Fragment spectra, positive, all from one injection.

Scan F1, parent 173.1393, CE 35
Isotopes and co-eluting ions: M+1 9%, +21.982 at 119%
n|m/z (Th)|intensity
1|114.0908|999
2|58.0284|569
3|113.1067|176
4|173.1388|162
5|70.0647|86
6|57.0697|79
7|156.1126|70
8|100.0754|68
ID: C7H17N4O+; most likely C7H16N4O as [M+H]+. No structure assigned. Class: Carboxylic acids and derivatives. Estimated probability 0.99. RT = 434 s.
Candidates for C7H16N4O [M+H]+, with the chance of each: 5-(diaminomethylideneamino)-N-methylpentanamide, CNC(=O)CCCCN=C(N)N, p=43%; none of these, p=57%
Fragment ions: 57.0697 C4H9+; 58.0284 C2H4NO+; 70.0647 C4H8N+; 100.0754 C5H10NO+ (C2H7N3 lost); 113.1067 C6H13N2+ (CH4N2O lost); 114.0908 C6H12NO+ (CH5N3 lost); 156.1126 C7H14N3O+ (NH3 lost); 173.1388 C7H17N4O+ precursor

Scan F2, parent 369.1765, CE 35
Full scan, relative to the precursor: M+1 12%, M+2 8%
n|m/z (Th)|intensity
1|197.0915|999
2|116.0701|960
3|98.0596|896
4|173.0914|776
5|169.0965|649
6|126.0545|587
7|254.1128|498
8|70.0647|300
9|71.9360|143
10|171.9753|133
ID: C16H25N4O6+; most likely C16H24N4O6 as [M+H]+. No structure assigned. Estimated probability 0.95. RT = 432 s.
Candidates for C16H24N4O6 [M+H]+, with the chance of each: CC(NC(=O)C1CCCN1C=O)C(=O)NCC(=O)N1CCCC1C(=O)O (in silico), p=22%; none of these, p=78%
Fragment ions: 70.0647 C4H8N+; 98.0596 C5H8NO+; 116.0701 C5H10NO2+; 126.0545 C6H8NO2+; 169.0965 C8H13N2O2+; 173.0914 C7H13N2O3+; 197.0915 C9H13N2O3+; 254.1128 C11H16N3O4+

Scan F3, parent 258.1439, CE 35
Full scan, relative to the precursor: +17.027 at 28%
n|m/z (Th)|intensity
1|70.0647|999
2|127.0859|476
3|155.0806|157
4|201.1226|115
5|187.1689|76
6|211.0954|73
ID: C11H20N3O4+; most likely C11H19N3O4 as [M+H]+. No structure assigned. Estimated probability 0.95. RT = 430 s.
Candidates for C11H19N3O4 [M+H]+, with the chance of each: CCOC(=O)CNC(=O)C1CCCN1C(=O)CN, p=20%; COC(=O)C(C)NC(=O)C1CCCN1C(=O)CN (in silico), p=3%; none of these, p=77%
Fragment ions: 70.0647 C4H8N+; 127.0859 C6H11N2O+; 155.0806 C7H11N2O2+; 201.1226 C9H17N2O3+ (C2H3NO lost)

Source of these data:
Organism: Homo sapiens
Mass spectrometer: Obitrap ID-X Tribrid
This injection: decomposition stage: Skeletonised; method: HILIC, positive ESI, metabolomics; time: 790 days post-mortem; clinical group: deceased body donor; material: tibial bone
Dataset: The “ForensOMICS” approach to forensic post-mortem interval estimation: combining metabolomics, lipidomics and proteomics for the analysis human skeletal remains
